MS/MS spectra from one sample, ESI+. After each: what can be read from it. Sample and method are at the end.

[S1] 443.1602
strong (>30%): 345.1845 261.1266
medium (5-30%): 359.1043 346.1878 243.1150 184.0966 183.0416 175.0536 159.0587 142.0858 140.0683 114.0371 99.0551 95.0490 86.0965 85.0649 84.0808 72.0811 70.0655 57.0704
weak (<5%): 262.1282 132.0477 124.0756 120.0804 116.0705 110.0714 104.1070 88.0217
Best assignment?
Likely formula C16H31N2O8PS ([M+H]+, ion C16H32N2O8PS+). Likely class: Carboxylic acids and derivatives. tR 194 s.
Peak assignments: 359.1043 C11H24N2O7PS+ (C5H8O lost) | 345.1845 C16H29N2O4S+ (H3PO4 lost) | 261.1266 C11H21N2O3S+ | 243.1150 C12H20O3P+ | 184.0966 C9H14NO3+ | 183.0416 C5H12O5P+ | 159.0587 C6H11N2OS+ | 142.0858 C7H12NO2+ | 114.0371 C5H8NS+ | 99.0551 C4H7N2O+ | 95.0490 C6H7O+ | 86.0965 C5H12N+ | 85.0649 C5H9O+ | 84.0808 C5H10N+ | 72.0811 C4H10N+ | 70.0655 C4H8N+ | 57.0704 C4H9+
Structure candidates for C16H31N2O8PS [M+H]+, most likely first: 0.06 CC(C)CC(=O)SCCNC(=O)CCNC(=O)C(O)C(C)(C)COP(=O)(O)O (in silico) | 0.04 CCC(C)C(=O)SCCNC(=O)CCNC(=O)C(O)C(C)(C)COP(=O)(O)O (in silico) | 0.03 CCCCC(=O)SCCNC(=O)CCNC(=O)C(O)C(C)(C)COP(=O)(O)O (in silico) | 0.87 something else

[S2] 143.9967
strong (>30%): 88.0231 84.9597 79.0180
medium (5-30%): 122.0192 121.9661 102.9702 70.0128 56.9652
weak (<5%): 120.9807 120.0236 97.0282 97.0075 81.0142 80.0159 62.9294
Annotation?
Not annotated. tR 192 s.

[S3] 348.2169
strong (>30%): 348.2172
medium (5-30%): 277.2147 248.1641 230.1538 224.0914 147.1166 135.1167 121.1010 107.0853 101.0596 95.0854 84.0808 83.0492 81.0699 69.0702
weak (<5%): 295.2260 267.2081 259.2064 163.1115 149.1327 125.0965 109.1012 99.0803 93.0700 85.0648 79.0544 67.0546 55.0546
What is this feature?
Composition C20H30NO4+; not identified further. tR 212 s.
Peak assignments: 348.2172 C20H30NO4+ precursor | 259.2064 C18H27O+ (C2H3NO3 lost) | 248.1641 C15H22NO2+ | 230.1538 C15H20NO+ | 224.0914 C11H14NO4+ | 163.1115 C11H15O+ | 149.1327 C11H17+ | 147.1166 C11H15+ | 135.1167 C10H15+ | 125.0965 C8H13O+ | 121.1010 C9H13+ | 109.1012 C8H13+ | 107.0853 C8H11+ | 101.0596 C5H9O2+ | 99.0803 C6H11O+ | 95.0854 C7H11+ | 93.0700 C7H9+ | 85.0648 C5H9O+ | 84.0808 C5H10N+ | 83.0492 C5H7O+ | 81.0699 C6H9+ | 79.0544 C6H7+ | 69.0702 C5H9+ | 67.0546 C5H7+ | 55.0546 C4H7+

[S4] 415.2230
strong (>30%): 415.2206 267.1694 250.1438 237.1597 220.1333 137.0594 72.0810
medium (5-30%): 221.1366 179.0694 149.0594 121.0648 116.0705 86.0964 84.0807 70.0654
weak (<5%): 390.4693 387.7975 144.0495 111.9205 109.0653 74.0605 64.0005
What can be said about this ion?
Likely formula C23H30N2O5 ([M+H]+, ion C23H31N2O5+). Likely class: Phenols. tR 209 s.
Peak assignments: 415.2206 C23H31N2O5+ precursor | 267.1694 C14H23N2O3+ | 250.1438 C14H20NO3+ | 237.1597 C13H21N2O2+ | 220.1333 C13H18NO2+ | 179.0694 C10H11O3+ | 149.0594 C9H9O2+ | 137.0594 C8H9O2+ | 121.0648 C8H9O+ | 116.0705 C5H10NO2+ | 109.0653 C7H9O+ | 86.0964 C5H12N+ | 84.0807 C5H10N+ | 72.0810 C4H10N+ | 70.0654 C4H8N+
Structure candidates for C23H30N2O5 [M+H]+, most likely first: 0.20 COc1cc(CCC(=O)NCCCCNC(=O)CCc2ccc(O)cc2)ccc1O (in silico) | 0.80 something else

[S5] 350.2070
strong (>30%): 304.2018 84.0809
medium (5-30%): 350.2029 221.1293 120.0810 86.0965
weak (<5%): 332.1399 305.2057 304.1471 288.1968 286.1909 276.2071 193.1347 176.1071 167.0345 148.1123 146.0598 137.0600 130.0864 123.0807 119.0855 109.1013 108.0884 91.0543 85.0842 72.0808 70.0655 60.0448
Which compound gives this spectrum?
Ion formula probably C18H28N3O4+. tR 195 s.
Peak assignments: 304.2018 C17H26N3O2+ (CH2O2 lost) | 276.2071 C16H26N3O+ (C2H2O3 lost) | 221.1293 C12H17N2O2+ | 130.0864 C6H12NO2+ | 120.0810 C8H10N+ | 86.0965 C5H12N+ | 84.0809 C5H10N+ | 70.0655 C4H8N+ | 60.0448 C2H6NO+

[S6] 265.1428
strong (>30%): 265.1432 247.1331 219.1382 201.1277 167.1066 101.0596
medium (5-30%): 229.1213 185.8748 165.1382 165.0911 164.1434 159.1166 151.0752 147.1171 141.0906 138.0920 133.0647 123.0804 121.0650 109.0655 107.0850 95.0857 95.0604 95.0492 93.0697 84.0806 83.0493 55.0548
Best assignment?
Level 4: C15H21O4+. tR 204 s.
Peak assignments: 265.1432 C15H21O4+ precursor | 247.1331 C15H19O3+ (H2O lost) | 229.1213 C15H17O2+ (2 H2O lost) | 219.1382 C14H19O2+ (CH2O2 lost) | 201.1277 C14H17O+ (CH2O2 + H2O lost) | 167.1066 C10H15O2+ (C5H6O2 lost) | 165.0911 C10H13O2+ | 159.1166 C12H15+ | 151.0752 C9H11O2+ | 147.1171 C11H15+ | 141.0906 C8H13O2+ | 133.0647 C9H9O+ | 123.0804 C8H11O+ | 121.0650 C8H9O+ | 109.0655 C7H9O+ | 107.0850 C8H11+ | 101.0596 C5H9O2+ | 95.0857 C7H11+ | 95.0492 C6H7O+ | 93.0697 C7H9+ | 83.0493 C5H7O+ | 55.0548 C4H7+

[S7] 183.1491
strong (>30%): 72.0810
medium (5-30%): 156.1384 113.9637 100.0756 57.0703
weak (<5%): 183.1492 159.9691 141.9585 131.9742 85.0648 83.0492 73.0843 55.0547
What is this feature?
Composition C10H19N2O+; not identified further. tR 199 s.
Peak assignments: 183.1492 C10H19N2O+ precursor | 156.1384 C9H18NO+ (HCN lost) | 100.0756 C5H10NO+ (C5H9N lost) | 72.0810 C4H10N+ | 57.0703 C4H9+

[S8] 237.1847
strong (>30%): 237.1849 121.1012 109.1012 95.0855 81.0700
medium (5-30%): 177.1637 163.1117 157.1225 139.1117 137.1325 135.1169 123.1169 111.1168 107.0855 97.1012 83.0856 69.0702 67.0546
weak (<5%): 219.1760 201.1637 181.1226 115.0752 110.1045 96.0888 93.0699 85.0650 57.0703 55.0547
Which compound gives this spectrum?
Likely formula C15H24O2 ([M+H]+, ion C15H25O2+). tR 209 s.
Peak assignments: 237.1849 C15H25O2+ precursor | 201.1637 C15H21+ (2 H2O lost) | 177.1637 C13H21+ (C2H4O2 lost) | 163.1117 C11H15O+ (C4H10O lost) | 157.1225 C9H17O2+ (C6H8 lost) | 139.1117 C9H15O+ (C6H10O lost) | 137.1325 C10H17+ | 135.1169 C10H15+ | 123.1169 C9H15+ | 121.1012 C9H13+ | 111.1168 C8H15+ | 109.1012 C8H13+ | 107.0855 C8H11+ | 97.1012 C7H13+ | 95.0855 C7H11+ | 83.0856 C6H11+ | 81.0700 C6H9+ | 69.0702 C5H9+ | 67.0546 C5H7+ | 57.0703 C4H9+

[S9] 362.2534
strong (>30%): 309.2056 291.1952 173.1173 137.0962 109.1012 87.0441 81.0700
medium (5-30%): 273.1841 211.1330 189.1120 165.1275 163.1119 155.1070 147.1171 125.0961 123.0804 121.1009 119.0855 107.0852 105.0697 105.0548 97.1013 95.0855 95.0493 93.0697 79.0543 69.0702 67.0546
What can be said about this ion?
Composition C18H36NO6+; not identified further. tR 207 s.
Peak assignments: 309.2056 C18H29O4+ (2 H2O + NH3 lost) | 291.1952 C18H27O3+ (H9NO3 lost) | 273.1841 C18H25O2+ (H11NO4 lost) | 189.1120 C9H17O4+ | 173.1173 C9H17O3+ | 165.1275 C11H17O+ | 163.1119 C11H15O+ | 155.1070 C9H15O2+ | 147.1171 C11H15+ | 137.0962 C9H13O+ | 125.0961 C8H13O+ | 123.0804 C8H11O+ | 121.1009 C9H13+ | 119.0855 C9H11+ | 109.1012 C8H13+ | 107.0852 C8H11+ | 105.0697 C8H9+ | 105.0548 C4H9O3+ | 97.1013 C7H13+ | 95.0855 C7H11+ | 95.0493 C6H7O+ | 93.0697 C7H9+ | 87.0441 C4H7O2+ | 81.0700 C6H9+ | 79.0543 C6H7+ | 69.0702 C5H9+ | 67.0546 C5H7+

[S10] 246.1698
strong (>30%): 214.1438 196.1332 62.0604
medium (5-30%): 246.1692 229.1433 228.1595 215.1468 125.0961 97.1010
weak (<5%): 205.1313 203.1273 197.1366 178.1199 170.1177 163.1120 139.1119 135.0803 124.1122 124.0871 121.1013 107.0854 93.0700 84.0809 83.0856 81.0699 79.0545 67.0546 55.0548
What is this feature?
Composition C12H24NO4+; not identified further. tR 200 s.
Peak assignments: 246.1692 C12H24NO4+ precursor | 229.1433 C12H21O4+ (NH3 lost) | 228.1595 C12H22NO3+ (H2O lost) | 214.1438 C11H20NO3+ (CH4O lost) | 196.1332 C11H18NO2+ (CH6O2 lost) | 125.0961 C8H13O+ | 124.1122 C8H14N+ | 121.1013 C9H13+ | 107.0854 C8H11+ | 97.1010 C7H13+ | 62.0604 C2H8NO+

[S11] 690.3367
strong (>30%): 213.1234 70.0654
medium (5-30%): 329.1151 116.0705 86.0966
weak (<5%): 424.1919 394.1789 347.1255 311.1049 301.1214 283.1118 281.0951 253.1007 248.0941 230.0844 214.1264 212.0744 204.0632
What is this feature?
Composition C30H52N5O11S+; not identified further. tR 188 s.
Peak assignments: 213.1234 C10H17N2O3+ | 116.0705 C5H10NO2+ | 86.0966 C5H12N+ | 70.0654 C4H8N+

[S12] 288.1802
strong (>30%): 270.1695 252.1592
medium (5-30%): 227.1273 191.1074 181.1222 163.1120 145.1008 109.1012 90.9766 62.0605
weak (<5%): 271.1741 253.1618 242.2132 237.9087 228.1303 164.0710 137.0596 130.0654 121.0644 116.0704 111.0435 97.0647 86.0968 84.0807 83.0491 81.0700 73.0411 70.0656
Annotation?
Likely formula C14H25NO5 ([M+H]+, ion C14H26NO5+). tR 187 s.
Peak assignments: 270.1695 C14H24NO4+ (H2O lost) | 252.1592 C14H22NO3+ (2 H2O lost) | 227.1273 C12H19O4+ (C2H7NO lost) | 191.1074 C12H15O2+ (C2H11NO3 lost) | 181.1222 C11H17O2+ | 163.1120 C11H15O+ | 145.1008 C11H13+ | 111.0435 C6H7O2+ | 109.1012 C8H13+ | 86.0968 C5H12N+ | 84.0807 C5H10N+ | 81.0700 C6H9+ | 62.0605 C2H8NO+
Structure candidates for C14H25NO5 [M+H]+, most likely first: 0.11 O=C(O)CCCCCCCC(=O)CCC(=O)NCCO | 0.89 something else

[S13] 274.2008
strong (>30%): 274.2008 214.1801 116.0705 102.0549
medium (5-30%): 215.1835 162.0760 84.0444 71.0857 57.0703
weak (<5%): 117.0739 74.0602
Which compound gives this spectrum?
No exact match. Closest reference: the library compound, CCCCCCCCNC(CC(=O)O)C(=O)O ([M+H]+ 246.1700), shifted by +28.0313 (+C2H4). (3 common, 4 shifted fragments) Formula C14H27NO4, [M+H]+. Treat the relationship as a lead only. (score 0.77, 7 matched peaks). tR 191 s.
Peak assignments: 274.2008 C14H28NO4+ precursor | 214.1801 C12H24NO2+ (C2H4O2 lost) | 162.0760 C6H12NO4+ | 116.0705 C5H10NO2+ | 102.0549 C4H8NO2+ | 84.0444 C4H6NO+ | 71.0857 C5H11+ | 57.0703 C4H9+

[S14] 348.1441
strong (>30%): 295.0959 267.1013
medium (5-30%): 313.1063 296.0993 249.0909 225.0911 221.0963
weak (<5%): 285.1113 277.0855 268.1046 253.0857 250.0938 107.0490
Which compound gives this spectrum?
Composition C18H22NO6+; not identified further. tR 205 s.
Peak assignments: 313.1063 C18H17O5+ (H2O + NH3 lost) | 295.0959 C18H15O4+ (2 H2O + NH3 lost) | 277.0855 C18H13O3+ (H9NO3 lost) | 267.1013 C17H15O3+ (CH7NO3 lost) | 253.0857 C16H13O3+ (C2H9NO3 lost) | 249.0909 C17H13O2+ (CH9NO4 lost) | 225.0911 C15H13O2+ | 221.0963 C16H13O+

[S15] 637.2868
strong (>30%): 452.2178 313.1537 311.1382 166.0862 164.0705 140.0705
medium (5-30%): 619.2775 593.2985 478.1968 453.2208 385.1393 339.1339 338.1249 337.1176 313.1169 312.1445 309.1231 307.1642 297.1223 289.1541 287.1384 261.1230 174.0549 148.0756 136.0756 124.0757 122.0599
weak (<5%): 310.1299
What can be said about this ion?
Likely formula C33H40N4O9 ([M+H]+, ion C33H41N4O9+). tR 191 s.
Peak assignments: 619.2775 C33H39N4O8+ (H2O lost) | 593.2985 C32H41N4O7+ (CO2 lost) | 478.1968 C26H28N3O6+ | 452.2178 C25H30N3O5+ | 385.1393 C20H21N2O6+ | 339.1339 C19H19N2O4+ | 338.1249 C16H20NO7+ | 337.1176 C19H17N2O4+ | 313.1537 C18H21N2O3+ | 313.1169 C17H17N2O4+ | 312.1445 C15H22NO6+ | 311.1382 C18H19N2O3+ | 310.1299 C15H20NO6+ | 309.1231 C18H17N2O3+ | 307.1642 C16H23N2O4+ | 297.1223 C17H17N2O3+ | 289.1541 C16H21N2O3+ | 287.1384 C16H19N2O3+ | 261.1230 C14H17N2O3+ | 174.0549 C10H8NO2+ | 166.0862 C9H12NO2+ | 164.0705 C9H10NO2+ | 148.0756 C9H10NO+ | 140.0705 C7H10NO2+ | 136.0756 C8H10NO+ | 124.0757 C7H10NO+ | 122.0599 C7H8NO+
Structure candidates for C33H40N4O9 [M+H]+, most likely first: 0.06 CC1=C(CCC(=O)O)C(=Cc2[nH]c(CC3NC(=O)C(C(O)CO)=C3C)c(C)c2CCC(=O)O)N=C1C=C1NC(=O)C(C)=C1CCO (in silico) | 0.04 Cc1c(C=O)[nH]c(Cc2[nH]c3c(c2C)C(=O)C(C(=O)O)C3c2[nH]c(CC3NC(=O)C(CO)C3C)c(C)c2CCC(=O)O)c1CCO (in silico) | 0.90 something else

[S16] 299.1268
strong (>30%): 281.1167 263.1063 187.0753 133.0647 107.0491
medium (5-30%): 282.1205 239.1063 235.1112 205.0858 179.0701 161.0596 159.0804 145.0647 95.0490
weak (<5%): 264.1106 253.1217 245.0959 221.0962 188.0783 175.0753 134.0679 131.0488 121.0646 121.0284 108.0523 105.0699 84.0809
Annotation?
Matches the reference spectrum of Enterolactone. Formula C18H18O4, ion [M+H]+, structure O=C1OCC(Cc2cccc(O)c2)C1Cc1cccc(O)c1. A positional isomer or stereoisomer could give the same spectrum. Class: Lignans, neolignans and related compounds > Furanoid lignans. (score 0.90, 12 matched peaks). tR 196 s.
Peak assignments: 281.1167 C18H17O3+ (H2O lost) | 263.1063 C18H15O2+ (2 H2O lost) | 253.1217 C17H17O2+ (CH2O2 lost) | 239.1063 C16H15O2+ (C2H4O2 lost) | 235.1112 C17H15O+ (CH2O2 + H2O lost) | 205.0858 C12H13O3+ (C6H6O lost) | 187.0753 C12H11O2+ | 179.0701 C10H11O3+ | 161.0596 C10H9O2+ | 159.0804 C11H11O+ | 145.0647 C10H9O+ | 133.0647 C9H9O+ | 107.0491 C7H7O+

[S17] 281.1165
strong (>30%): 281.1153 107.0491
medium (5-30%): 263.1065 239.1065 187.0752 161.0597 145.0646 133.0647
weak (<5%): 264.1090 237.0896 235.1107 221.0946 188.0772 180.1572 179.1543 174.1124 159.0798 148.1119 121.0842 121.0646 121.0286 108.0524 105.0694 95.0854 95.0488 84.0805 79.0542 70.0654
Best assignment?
No annotation. tR 198 s.

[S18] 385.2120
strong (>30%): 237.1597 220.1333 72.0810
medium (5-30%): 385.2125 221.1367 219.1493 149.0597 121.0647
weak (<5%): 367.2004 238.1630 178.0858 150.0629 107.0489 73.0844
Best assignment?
Composition C22H29N2O4+; not identified further. tR 211 s.
Peak assignments: 385.2125 C22H29N2O4+ precursor | 237.1597 C13H21N2O2+ | 220.1333 C13H18NO2+ | 219.1493 C13H19N2O+ | 149.0597 C9H9O2+ | 121.0647 C8H9O+ | 72.0810 C4H10N+

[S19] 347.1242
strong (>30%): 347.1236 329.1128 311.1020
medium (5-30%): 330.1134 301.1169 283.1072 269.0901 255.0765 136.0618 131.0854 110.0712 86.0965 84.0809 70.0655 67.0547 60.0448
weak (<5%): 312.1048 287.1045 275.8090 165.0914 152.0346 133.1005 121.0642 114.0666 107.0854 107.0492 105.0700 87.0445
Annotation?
Best formula C17H18N2O6 as [M+H]+; not identified further. tR 189 s.
Peak assignments: 347.1236 C17H19N2O6+ precursor | 329.1128 C17H17N2O5+ (H2O lost) | 311.1020 C17H15N2O4+ (2 H2O lost) | 301.1169 C16H17N2O4+ (CH2O2 lost) | 283.1072 C16H15N2O3+ (CH2O2 + H2O lost) | 255.0765 C14H11N2O3+ (C3H8O3 lost) | 131.0854 C10H11+ | 107.0492 C7H7O+ | 105.0700 C8H9+ | 86.0965 C5H12N+ | 84.0809 C5H10N+ | 70.0655 C4H8N+ | 67.0547 C5H7+ | 60.0448 C2H6NO+

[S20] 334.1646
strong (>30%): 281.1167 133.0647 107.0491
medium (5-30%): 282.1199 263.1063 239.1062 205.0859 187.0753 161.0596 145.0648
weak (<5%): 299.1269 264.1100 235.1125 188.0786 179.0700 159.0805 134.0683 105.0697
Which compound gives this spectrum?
Likely formula C18H20O5 ([M+NH4]+, ion C18H24NO5+). tR 196 s.
Peak assignments: 281.1167 C18H17O3+ (2 H2O + NH3 lost) | 263.1063 C18H15O2+ (H9NO3 lost) | 239.1062 C16H15O2+ (C2H9NO3 lost) | 205.0859 C12H13O3+ | 187.0753 C12H11O2+ | 161.0596 C10H9O2+ | 145.0648 C10H9O+ | 133.0647 C9H9O+ | 107.0491 C7H7O+

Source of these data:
Organism or sample type: Mus musculus
MS platform: Q Exactive
Preparation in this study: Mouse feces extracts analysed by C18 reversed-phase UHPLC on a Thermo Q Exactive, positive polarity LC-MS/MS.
Run details: medium: normal chow diet; material: feces; genotype: wild type
Study: SEED - Fpr1
MassIVE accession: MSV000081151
